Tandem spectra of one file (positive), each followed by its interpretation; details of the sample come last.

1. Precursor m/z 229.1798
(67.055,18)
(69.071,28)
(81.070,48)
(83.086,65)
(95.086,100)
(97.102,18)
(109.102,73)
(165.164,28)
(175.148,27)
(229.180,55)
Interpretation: Composition C13H25O3+; not identified further. Class: Fatty Acyls. Estimated probability 1.00. RT = 609 s.
Peak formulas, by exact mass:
  229.180: C13H25O3+ precursor
  175.148: C13H19+ loss of 3 H2O
  165.164: C12H21+ loss of CH2O2 + H2O
  109.102: C8H13+ loss of C5H12O3
  97.102: C7H13+ loss of C6H12O3
  95.086: C7H11+ loss of C6H14O3
  83.086: C6H11+ loss of C7H14O3
  81.070: C6H9+ loss of C7H16O3
  69.071: C5H9+ loss of C8H16O3
  67.055: C5H7+ loss of C8H18O3

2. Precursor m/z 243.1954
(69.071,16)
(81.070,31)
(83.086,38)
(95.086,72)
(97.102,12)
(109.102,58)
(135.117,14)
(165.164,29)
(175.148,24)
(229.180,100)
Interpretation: C14H27O3+; most likely C14H26O3 as [M+H]+. No structure assigned. Estimated probability 0.97. RT = 609 s.
Peak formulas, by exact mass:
  229.180: C13H25O3+ loss of CH2
  175.148: C13H19+ loss of CH8O3
  165.164: C12H21+ loss of C2H6O3
  109.102: C8H13+ loss of C6H14O3
  97.102: C7H13+ loss of C7H14O3
  95.086: C7H11+ loss of C7H16O3
  83.086: C6H11+ loss of C8H16O3
  81.070: C6H9+ loss of C8H18O3
  69.071: C5H9+ loss of C9H18O3
Chance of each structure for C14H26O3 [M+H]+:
  methyl 11-oxotridecanoate, CCC(=O)CCCCCCCCCC(=O)OC 0.14
  something else 0.86

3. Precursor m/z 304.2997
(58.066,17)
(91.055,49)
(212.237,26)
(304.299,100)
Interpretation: Benzododecinium, CCCCCCCCCCCC[N+](C)(C)Cc1ccccc1 or a close isomer (C21H38N, [M]+). Class: Benzene and substituted derivatives. Estimated probability 0.97. RT = 609 s.
Peak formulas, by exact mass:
  304.299: C21H38N+ precursor
  212.237: C14H30N+ loss of C7H8
  91.055: C7H7+
  58.066: C3H8N+
Chance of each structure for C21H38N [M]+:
  Benzododecinium, CCCCCCCCCCCC[N+](C)(C)Cc1ccccc1 0.97
  something else 0.03

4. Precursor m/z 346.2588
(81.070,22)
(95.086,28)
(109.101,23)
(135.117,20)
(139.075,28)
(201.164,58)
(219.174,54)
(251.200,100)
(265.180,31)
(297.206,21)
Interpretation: C18H36NO5+; most likely C18H32O5 as [M+NH4]+. No structure assigned. Estimated probability 0.99. RT = 612 s.
Peak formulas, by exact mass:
  297.206: C17H29O4+ loss of CH7NO
  265.180: C16H25O3+ loss of C2H11NO2
  251.200: C16H27O2+ loss of C2H9NO3
  219.174: C15H23O+ loss of C3H13NO4
  201.164: C15H21+ loss of C3H15NO5
  139.075: C8H11O2+
  135.117: C10H15+
  109.101: C8H13+
  95.086: C7H11+
  81.070: C6H9+

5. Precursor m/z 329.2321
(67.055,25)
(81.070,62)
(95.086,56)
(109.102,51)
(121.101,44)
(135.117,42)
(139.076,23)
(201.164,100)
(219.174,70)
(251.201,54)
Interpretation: C18H33O5+; most likely C18H32O5 as [M+H]+. No structure assigned. Estimated probability 0.90. RT = 613 s.
Peak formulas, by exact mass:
  251.201: C16H27O2+ loss of C2H6O3
  219.174: C15H23O+ loss of C3H10O4
  201.164: C15H21+ loss of C3H12O5
  139.076: C8H11O2+ loss of C10H22O3
  135.117: C10H15+ loss of C8H18O5
  121.101: C9H13+
  109.102: C8H13+
  95.086: C7H11+
  81.070: C6H9+
  67.055: C5H7+

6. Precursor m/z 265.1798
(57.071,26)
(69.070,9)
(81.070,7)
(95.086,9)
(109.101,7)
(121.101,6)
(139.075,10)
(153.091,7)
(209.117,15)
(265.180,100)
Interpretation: Composition C16H25O3+; not identified further. Estimated probability 0.99. RT = 613 s.
Peak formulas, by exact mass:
  265.180: C16H25O3+ precursor
  209.117: C12H17O3+ loss of C4H8
  153.091: C9H13O2+ loss of C7H12O
  139.075: C8H11O2+ loss of C8H14O
  121.101: C9H13+ loss of C7H12O3
  109.101: C8H13+ loss of C8H12O3
  95.086: C7H11+ loss of C9H14O3
  81.070: C6H9+ loss of C10H16O3
  69.070: C5H9+ loss of C11H16O3
  57.071: C4H9+

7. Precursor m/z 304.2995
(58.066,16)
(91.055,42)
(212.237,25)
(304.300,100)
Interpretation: Benzododecinium, CCCCCCCCCCCC[N+](C)(C)Cc1ccccc1 or a close isomer (C21H38N, [M]+). Class: Benzene and substituted derivatives. Estimated probability 0.97. RT = 615 s.
Peak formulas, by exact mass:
  304.300: C21H38N+ precursor
  212.237: C14H30N+ loss of C7H8
  91.055: C7H7+
  58.066: C3H8N+
Chance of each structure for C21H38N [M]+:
  Benzododecinium, CCCCCCCCCCCC[N+](C)(C)Cc1ccccc1 0.97
  something else 0.03

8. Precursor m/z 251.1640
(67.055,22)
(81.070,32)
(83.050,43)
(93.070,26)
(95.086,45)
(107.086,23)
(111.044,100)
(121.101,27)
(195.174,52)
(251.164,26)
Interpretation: Composition C15H23O3+; not identified further. Estimated probability 1.00. RT = 615 s.
Peak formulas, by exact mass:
  251.164: C15H23O3+ precursor
  195.174: C13H23O+ loss of C2O2
  121.101: C9H13+ loss of C6H10O3
  111.044: C6H7O2+ loss of C9H16O
  107.086: C8H11+ loss of C7H12O3
  95.086: C7H11+ loss of C8H12O3
  93.070: C7H9+ loss of C8H14O3
  83.050: C5H7O+ loss of C10H16O2
  81.070: C6H9+ loss of C9H14O3
  67.055: C5H7+ loss of C10H16O3

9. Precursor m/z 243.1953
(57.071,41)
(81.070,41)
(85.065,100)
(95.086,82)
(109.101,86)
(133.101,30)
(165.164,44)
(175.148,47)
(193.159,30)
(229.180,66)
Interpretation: C14H27O3+; most likely C14H26O3 as [M+H]+. No structure assigned. Estimated probability 0.96. RT = 615 s.
Peak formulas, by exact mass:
  229.180: C13H25O3+ loss of CH2
  193.159: C13H21O+ loss of CH6O2
  175.148: C13H19+ loss of CH8O3
  165.164: C12H21+ loss of C2H6O3
  133.101: C10H13+ loss of C4H14O3
  109.101: C8H13+ loss of C6H14O3
  95.086: C7H11+ loss of C7H16O3
  85.065: C5H9O+ loss of C9H18O2
  81.070: C6H9+ loss of C8H18O3
  57.071: C4H9+ loss of C10H18O3
Chance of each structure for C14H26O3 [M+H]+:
  methyl 11-oxotridecanoate, CCC(=O)CCCCCCCCCC(=O)OC 0.13
  something else 0.87

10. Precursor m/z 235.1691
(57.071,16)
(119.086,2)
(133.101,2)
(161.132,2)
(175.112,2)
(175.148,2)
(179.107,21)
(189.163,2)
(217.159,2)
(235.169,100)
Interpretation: Composition C15H23O2+; not identified further. Estimated probability 1.00. RT = 616 s.
Peak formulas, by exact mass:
  235.169: C15H23O2+ precursor
  217.159: C15H21O+ loss of H2O
  189.163: C14H21+ loss of CH2O2
  179.107: C11H15O2+ loss of C4H8
  175.148: C13H19+ loss of C2H4O2
  175.112: C12H15O+ loss of C3H8O
  161.132: C12H17+ loss of C3H6O2
  133.101: C10H13+ loss of C5H10O2
  119.086: C9H11+ loss of C6H12O2
  57.071: C4H9+ loss of C11H14O2

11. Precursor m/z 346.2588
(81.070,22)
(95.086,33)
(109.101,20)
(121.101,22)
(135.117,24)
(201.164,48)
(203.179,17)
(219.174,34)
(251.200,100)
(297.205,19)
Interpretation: C18H36NO5+; most likely C18H32O5 as [M+NH4]+. No structure assigned. Estimated probability 0.97. RT = 618 s.
Peak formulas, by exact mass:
  251.200: C16H27O2+ loss of C2H9NO3
  219.174: C15H23O+ loss of C3H13NO4
  203.179: C15H23+ loss of C3H13NO5
  201.164: C15H21+ loss of C3H15NO5
  135.117: C10H15+
  121.101: C9H13+
  109.101: C8H13+
  95.086: C7H11+
  81.070: C6H9+

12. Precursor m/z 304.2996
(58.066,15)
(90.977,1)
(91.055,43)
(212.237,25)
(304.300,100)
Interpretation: Benzododecinium, CCCCCCCCCCCC[N+](C)(C)Cc1ccccc1 or a close isomer (C21H38N, [M]+). Class: Benzene and substituted derivatives. Estimated probability 0.97. RT = 620 s.
Peak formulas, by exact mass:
  304.300: C21H38N+ precursor
  212.237: C14H30N+ loss of C7H8
  91.055: C7H7+
  58.066: C3H8N+
Chance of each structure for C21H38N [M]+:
  Benzododecinium, CCCCCCCCCCCC[N+](C)(C)Cc1ccccc1 0.97
  something else 0.03

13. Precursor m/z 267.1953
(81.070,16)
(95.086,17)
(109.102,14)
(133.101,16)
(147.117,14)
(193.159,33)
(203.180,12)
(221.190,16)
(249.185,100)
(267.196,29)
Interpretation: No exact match. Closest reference: FA 18:2;O3 ([M+H-2H2O]+ 293.2111), shifted by -26.0157 (-C2H2). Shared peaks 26, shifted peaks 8. That gives C16H27O3+. The scaffold is a hypothesis. RT = 620 s.
Peak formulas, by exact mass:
  267.196: C16H27O3+ precursor
  249.185: C16H25O2+ loss of H2O
  221.190: C15H25O+ loss of CH2O2
  203.180: C15H23+ loss of CH2O2 + H2O
  147.117: C11H15+ loss of C5H12O3
  133.101: C10H13+ loss of C6H14O3
  109.102: C8H13+ loss of C8H14O3
  95.086: C7H11+ loss of C9H16O3
  81.070: C6H9+ loss of C10H18O3

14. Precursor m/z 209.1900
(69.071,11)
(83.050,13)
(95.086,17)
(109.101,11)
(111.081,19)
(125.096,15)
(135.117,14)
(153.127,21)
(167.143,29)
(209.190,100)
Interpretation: Composition C14H25O+; not identified further. Estimated probability 1.00. RT = 624 s.
Peak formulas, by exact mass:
  209.190: C14H25O+ precursor
  167.143: C11H19O+ loss of C3H6
  153.127: C10H17O+ loss of C4H8
  135.117: C10H15+ loss of C4H10O
  125.096: C8H13O+ loss of C6H12
  111.081: C7H11O+ loss of C7H14
  109.101: C8H13+ loss of C6H12O
  95.086: C7H11+ loss of C7H14O
  83.050: C5H7O+ loss of C9H18
  69.071: C5H9+ loss of C9H16O

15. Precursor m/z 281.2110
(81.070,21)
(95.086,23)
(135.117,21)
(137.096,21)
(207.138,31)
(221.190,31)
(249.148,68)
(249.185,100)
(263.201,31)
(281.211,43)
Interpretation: Composition C17H29O3+; not identified further. Estimated probability 1.00. RT = 625 s.
Peak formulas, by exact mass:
  281.211: C17H29O3+ precursor
  263.201: C17H27O2+ loss of H2O
  249.185: C16H25O2+ loss of CH4O
  221.190: C15H25O+ loss of C2H4O2
  207.138: C13H19O2+ loss of C4H10O
  137.096: C9H13O+ loss of C8H16O2
  135.117: C10H15+ loss of C7H14O3
  95.086: C7H11+ loss of C10H18O3
  81.070: C6H9+

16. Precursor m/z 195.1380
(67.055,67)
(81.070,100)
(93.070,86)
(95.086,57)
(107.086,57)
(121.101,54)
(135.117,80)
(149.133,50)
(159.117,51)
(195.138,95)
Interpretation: Composition C12H19O2+; not identified further. Estimated probability 1.00. RT = 627 s.
Peak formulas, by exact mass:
  195.138: C12H19O2+ precursor
  159.117: C12H15+ loss of 2 H2O
  149.133: C11H17+ loss of CH2O2
  135.117: C10H15+ loss of C2H4O2
  121.101: C9H13+ loss of C3H6O2
  107.086: C8H11+ loss of C4H8O2
  95.086: C7H11+ loss of C5H8O2
  93.070: C7H9+ loss of C5H10O2
  81.070: C6H9+ loss of C6H10O2
  67.055: C5H7+ loss of C7H12O2

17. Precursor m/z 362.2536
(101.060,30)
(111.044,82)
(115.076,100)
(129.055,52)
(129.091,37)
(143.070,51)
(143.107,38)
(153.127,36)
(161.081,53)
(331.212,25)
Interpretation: C18H36NO6+; most likely C18H32O6 as [M+NH4]+. No structure assigned. Estimated probability 0.98. RT = 628 s.
Peak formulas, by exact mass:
  331.212: C17H31O6+ loss of CH5N
  161.081: C7H13O4+
  153.127: C10H17O+
  143.107: C8H15O2+
  143.070: C7H11O3+
  129.091: C7H13O2+
  129.055: C6H9O3+
  115.076: C6H11O2+
  111.044: C6H7O2+
  101.060: C5H9O2+

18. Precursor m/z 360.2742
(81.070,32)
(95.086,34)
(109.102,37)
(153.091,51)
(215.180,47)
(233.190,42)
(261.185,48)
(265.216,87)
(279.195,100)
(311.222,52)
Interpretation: C19H38NO5+; most likely C19H34O5 as [M+NH4]+. No structure assigned. Estimated probability 0.99. RT = 629 s.
Peak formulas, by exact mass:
  279.195: C17H27O3+ loss of C2H11NO2
  265.216: C17H29O2+ loss of C2H9NO3
  261.185: C17H25O2+ loss of C2H13NO3
  233.190: C16H25O+ loss of C3H13NO4
  215.180: C16H23+ loss of C3H15NO5
  153.091: C9H13O2+
  109.102: C8H13+
  95.086: C7H11+
  81.070: C6H9+

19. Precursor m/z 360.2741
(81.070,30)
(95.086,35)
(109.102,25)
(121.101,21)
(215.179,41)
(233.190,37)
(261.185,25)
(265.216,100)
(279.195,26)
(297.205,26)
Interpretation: C19H38NO5+; most likely C19H34O5 as [M+NH4]+. No structure assigned. Estimated probability 0.98. RT = 636 s.
Peak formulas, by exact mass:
  265.216: C17H29O2+ loss of C2H9NO3
  261.185: C17H25O2+ loss of C2H13NO3
  233.190: C16H25O+ loss of C3H13NO4
  215.179: C16H23+ loss of C3H15NO5
  121.101: C9H13+
  109.102: C8H13+
  95.086: C7H11+
  81.070: C6H9+

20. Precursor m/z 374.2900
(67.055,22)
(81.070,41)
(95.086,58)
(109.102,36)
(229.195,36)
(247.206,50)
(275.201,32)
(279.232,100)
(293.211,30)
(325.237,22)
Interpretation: C20H40NO5+; most likely C20H36O5 as [M+NH4]+. No structure assigned. Estimated probability 0.99. RT = 650 s.
Peak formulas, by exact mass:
  293.211: C18H29O3+ loss of C2H11NO2
  279.232: C18H31O2+ loss of C2H9NO3
  275.201: C18H27O2+ loss of C2H13NO3
  247.206: C17H27O+ loss of C3H13NO4
  229.195: C17H25+ loss of C3H15NO5
  109.102: C8H13+
  95.086: C7H11+
  81.070: C6H9+
  67.055: C5H7+

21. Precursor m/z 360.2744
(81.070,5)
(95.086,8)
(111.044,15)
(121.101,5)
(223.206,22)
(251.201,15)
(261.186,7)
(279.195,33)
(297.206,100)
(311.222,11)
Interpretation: C19H38NO5+; most likely C19H34O5 as [M+NH4]+. No structure assigned. Estimated probability 0.95. RT = 650 s.
Peak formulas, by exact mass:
  311.222: C18H31O4+ loss of CH7NO
  297.206: C17H29O4+ loss of C2H9NO
  279.195: C17H27O3+ loss of C2H11NO2
  261.186: C17H25O2+ loss of C2H13NO3
  251.201: C16H27O2+ loss of C3H11NO3
  223.206: C15H27O+ loss of C4H11NO4
  121.101: C9H13+
  111.044: C6H7O2+
  95.086: C7H11+
  81.070: C6H9+

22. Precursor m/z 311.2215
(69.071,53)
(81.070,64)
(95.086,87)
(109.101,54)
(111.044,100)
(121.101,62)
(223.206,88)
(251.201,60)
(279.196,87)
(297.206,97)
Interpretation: Composition C18H31O4+; not identified further. Estimated probability 1.00. RT = 651 s.
Peak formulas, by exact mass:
  279.196: C17H27O3+ loss of CH4O
  251.201: C16H27O2+ loss of C2H4O2
  223.206: C15H27O+ loss of C3H4O3
  121.101: C9H13+ loss of C9H18O4
  111.044: C6H7O2+
  109.101: C8H13+
  95.086: C7H11+
  81.070: C6H9+
  69.071: C5H9+

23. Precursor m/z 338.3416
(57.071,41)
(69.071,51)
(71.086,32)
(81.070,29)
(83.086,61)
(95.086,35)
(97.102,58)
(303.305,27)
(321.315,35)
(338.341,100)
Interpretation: Composition C22H44NO+; not identified further. Class: Fatty Acyls. Estimated probability 1.00. RT = 652 s.
Peak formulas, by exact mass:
  338.341: C22H44NO+ precursor
  97.102: C7H13+
  95.086: C7H11+
  83.086: C6H11+
  81.070: C6H9+
  71.086: C5H11+
  69.071: C5H9+
  57.071: C4H9+

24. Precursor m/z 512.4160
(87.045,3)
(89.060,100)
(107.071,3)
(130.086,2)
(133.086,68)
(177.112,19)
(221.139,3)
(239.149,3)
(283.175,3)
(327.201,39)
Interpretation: C26H58NO8+; most likely C26H54O8 as [M+NH4]+. No structure assigned. Class: Organooxygen compounds. Estimated probability 0.96. RT = 652 s.
Peak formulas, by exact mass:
  177.112: C8H17O4+
  133.086: C6H13O3+
  89.060: C4H9O2+
Chance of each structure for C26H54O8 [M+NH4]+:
  Dodecylheptaglycol, CCCCCCCCCCCCOCCOCCOCCOCCOCCOCCOCCO 0.30
  CCCCCCCCCCC(C)OCCOCCOCCOCCOCCOCCOCCO (in silico) 0.05
  something else 0.65

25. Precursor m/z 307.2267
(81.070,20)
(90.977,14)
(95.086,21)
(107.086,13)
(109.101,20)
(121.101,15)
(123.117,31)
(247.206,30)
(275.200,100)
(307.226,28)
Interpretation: Composition C19H31O3+; not identified further. Estimated probability 1.00. RT = 653 s.
Peak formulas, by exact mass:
  307.226: C19H31O3+ precursor
  275.200: C18H27O2+ loss of CH4O
  247.206: C17H27O+ loss of C2H4O2
  123.117: C9H15+ loss of C10H16O3
  121.101: C9H13+ loss of C10H18O3
  109.101: C8H13+ loss of C11H18O3
  107.086: C8H11+
  95.086: C7H11+
  81.070: C6H9+
Chance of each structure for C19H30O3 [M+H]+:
  CCC=CCC1C(=O)C=CC1CCCCCCCC(=O)OC 0.10
  something else 0.90

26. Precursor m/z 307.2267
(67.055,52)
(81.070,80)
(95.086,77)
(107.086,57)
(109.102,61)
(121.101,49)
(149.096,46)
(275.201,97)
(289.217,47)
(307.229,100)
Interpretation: Composition C19H31O3+; not identified further. Estimated probability 1.00. RT = 662 s.
Peak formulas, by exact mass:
  307.229: C19H31O3+ precursor
  289.217: C19H29O2+ loss of H2O
  275.201: C18H27O2+ loss of CH4O
  149.096: C10H13O+ loss of C9H18O2
  121.101: C9H13+ loss of C10H18O3
  109.102: C8H13+ loss of C11H18O3
  107.086: C8H11+
  95.086: C7H11+
  81.070: C6H9+
  67.055: C5H7+

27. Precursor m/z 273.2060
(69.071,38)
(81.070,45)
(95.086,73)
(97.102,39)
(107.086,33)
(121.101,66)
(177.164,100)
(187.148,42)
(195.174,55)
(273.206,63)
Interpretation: Composition C15H29O4+; not identified further. Class: Fatty Acyls. Estimated probability 1.00. RT = 663 s.
Peak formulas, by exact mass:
  273.206: C15H29O4+ precursor
  195.174: C13H23O+ loss of C2H6O3
  187.148: C14H19+ loss of CH10O4
  177.164: C13H21+ loss of C2H8O4
  121.101: C9H13+ loss of C6H16O4
  107.086: C8H11+ loss of C7H18O4
  97.102: C7H13+ loss of C8H16O4
  95.086: C7H11+ loss of C8H18O4
  81.070: C6H9+ loss of C9H20O4
  69.071: C5H9+

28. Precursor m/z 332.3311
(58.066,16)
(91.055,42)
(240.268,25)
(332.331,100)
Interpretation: Benzyl-dimethyl-tetradecylammonium, CCCCCCCCCCCCCC[N+](C)(C)Cc1ccccc1 or a close isomer (C23H42N, [M]+). Class: Benzene and substituted derivatives. Estimated probability 0.97. RT = 666 s.
Peak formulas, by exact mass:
  332.331: C23H42N+ precursor
  240.268: C16H34N+ loss of C7H8
  91.055: C7H7+
  58.066: C3H8N+
Chance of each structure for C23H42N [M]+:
  Benzyl-dimethyl-tetradecylammonium, CCCCCCCCCCCCCC[N+](C)(C)Cc1ccccc1 0.97
  something else 0.03

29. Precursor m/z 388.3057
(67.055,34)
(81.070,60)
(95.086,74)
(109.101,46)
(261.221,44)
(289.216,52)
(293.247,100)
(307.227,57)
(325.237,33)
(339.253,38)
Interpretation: C21H42NO5+; most likely C21H38O5 as [M+NH4]+. No structure assigned. Estimated probability 0.99. RT = 667 s.
Peak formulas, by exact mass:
  325.237: C19H33O4+ loss of C2H9NO
  307.227: C19H31O3+ loss of C2H11NO2
  293.247: C19H33O2+ loss of C2H9NO3
  109.101: C8H13+
  95.086: C7H11+
  81.070: C6H9+
  67.055: C5H7+

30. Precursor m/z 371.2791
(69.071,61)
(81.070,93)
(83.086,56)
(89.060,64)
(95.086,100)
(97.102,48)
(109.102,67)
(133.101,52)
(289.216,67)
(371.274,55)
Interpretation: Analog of FA 18:1;O2; mass difference +56.0262, +C3H4O. 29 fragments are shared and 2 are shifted. That gives C21H38O5 ([M+H]+). The formula is firmer than the structure. RT = 669 s.
Peak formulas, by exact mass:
  109.102: C8H13+
  97.102: C7H13+
  95.086: C7H11+
  83.086: C6H11+
  81.070: C6H9+
  69.071: C5H9+

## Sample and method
Source given for the study: dissolved organic matter
MS platform: Q Exactive Plus
Preparation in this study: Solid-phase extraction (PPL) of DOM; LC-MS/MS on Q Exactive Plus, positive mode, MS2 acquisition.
Material: dissolved organic matter, PPL extract
Data set: NIOZ data for DOM interlaboratory study
